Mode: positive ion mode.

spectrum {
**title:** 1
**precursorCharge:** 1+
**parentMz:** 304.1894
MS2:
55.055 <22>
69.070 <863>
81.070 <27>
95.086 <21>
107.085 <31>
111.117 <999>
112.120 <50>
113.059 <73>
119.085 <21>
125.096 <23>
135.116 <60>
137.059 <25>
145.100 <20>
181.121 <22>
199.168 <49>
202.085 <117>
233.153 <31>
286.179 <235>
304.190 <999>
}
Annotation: Ion formula C18H26NO3+; adduct and structure open. (p = 0.99). RT = 471 s.
Peak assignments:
- 304.190 C18H26NO3+ (precursor)
- 286.179 C18H24NO2+ loss of H2O
- 202.085 C12H12NO2+ loss of C6H14O
- 135.116 C10H15+ loss of C8H11NO3
- 113.059 C6H9O2+ loss of C12H17NO
- 111.117 C8H15+ loss of C10H11NO3
- 69.070 C5H9+

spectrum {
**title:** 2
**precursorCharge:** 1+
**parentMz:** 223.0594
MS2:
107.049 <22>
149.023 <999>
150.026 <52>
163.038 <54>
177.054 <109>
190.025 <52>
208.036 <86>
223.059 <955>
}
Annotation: Ion C11H11O5+, likely [M+H]+ of C11H10O5; structure open. (p = 0.93). RT = 471 s.
Structure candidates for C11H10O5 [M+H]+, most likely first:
- ethyl 2-(1,3-benzodioxol-5-yl)-2-oxoacetate, CCOC(=O)C(=O)c1ccc2c(c1)OCO2, p=0.05
- 2-(2-oxopropoxycarbonyl)benzoic acid, CC(=O)COC(=O)c1ccccc1C(=O)O, p=0.04
- 2-(oxiran-2-ylmethoxycarbonyl)benzoic acid, O=C(O)c1ccccc1C(=O)OCC1CO1, p=0.03
- something else, p=0.88
Peak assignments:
- 223.059 C11H11O5+ (precursor)
- 177.054 C10H9O3+ loss of CH2O2
- 163.038 C9H7O3+ loss of C2H4O2
- 149.023 C8H5O3+ loss of C3H6O2

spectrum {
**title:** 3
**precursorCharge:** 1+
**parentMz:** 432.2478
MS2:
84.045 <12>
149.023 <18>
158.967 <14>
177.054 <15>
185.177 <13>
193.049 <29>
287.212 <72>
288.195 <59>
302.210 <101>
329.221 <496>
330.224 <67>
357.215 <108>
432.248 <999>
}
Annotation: Not annotated. RT = 474 s

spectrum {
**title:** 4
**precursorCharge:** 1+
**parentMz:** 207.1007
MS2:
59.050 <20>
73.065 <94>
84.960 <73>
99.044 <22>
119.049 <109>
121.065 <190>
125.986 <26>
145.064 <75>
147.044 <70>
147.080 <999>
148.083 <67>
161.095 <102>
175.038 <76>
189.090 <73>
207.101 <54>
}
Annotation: Ion formula C12H15O3+; adduct and structure open. (p = 0.99). RT = 475 s.
Peak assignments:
- 207.101 C12H15O3+ (precursor)
- 189.090 C12H13O2+ loss of H2O
- 161.095 C11H13O+ loss of CH2O2
- 147.080 C10H11O+ loss of C2H4O2
- 147.044 C9H7O2+ loss of C3H8O
- 145.064 C10H9O+ loss of C2H6O2
- 121.065 C8H9O+ loss of C4H6O2
- 119.049 C8H7O+ loss of C4H8O2
- 73.065 C4H9O+ loss of C8H6O2

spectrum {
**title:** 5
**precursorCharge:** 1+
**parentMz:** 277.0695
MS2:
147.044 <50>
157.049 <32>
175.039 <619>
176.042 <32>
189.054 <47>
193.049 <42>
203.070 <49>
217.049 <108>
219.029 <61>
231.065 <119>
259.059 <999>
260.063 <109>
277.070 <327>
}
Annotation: Ion C14H13O6+, likely [M+H]+ of C14H12O6; structure open. (p = 0.96). RT = 476 s.
Peak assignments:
- 277.070 C14H13O6+ (precursor)
- 259.059 C14H11O5+ loss of H2O
- 231.065 C13H11O4+ loss of CH2O2
- 219.029 C11H7O5+ loss of C3H6O
- 217.049 C12H9O4+ loss of C2H4O2
- 203.070 C12H11O3+ loss of C2H2O3
- 193.049 C10H9O4+ loss of C4H4O2
- 189.054 C11H9O3+ loss of C3H4O3
- 175.039 C10H7O3+ loss of C4H6O3
- 147.044 C9H7O2+ loss of C5H6O4

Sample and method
Organisms in the study include: Bacteria, Fungi
Mass spectrometer: Q Exactive Plus
Material: building material coupon swab
Setting: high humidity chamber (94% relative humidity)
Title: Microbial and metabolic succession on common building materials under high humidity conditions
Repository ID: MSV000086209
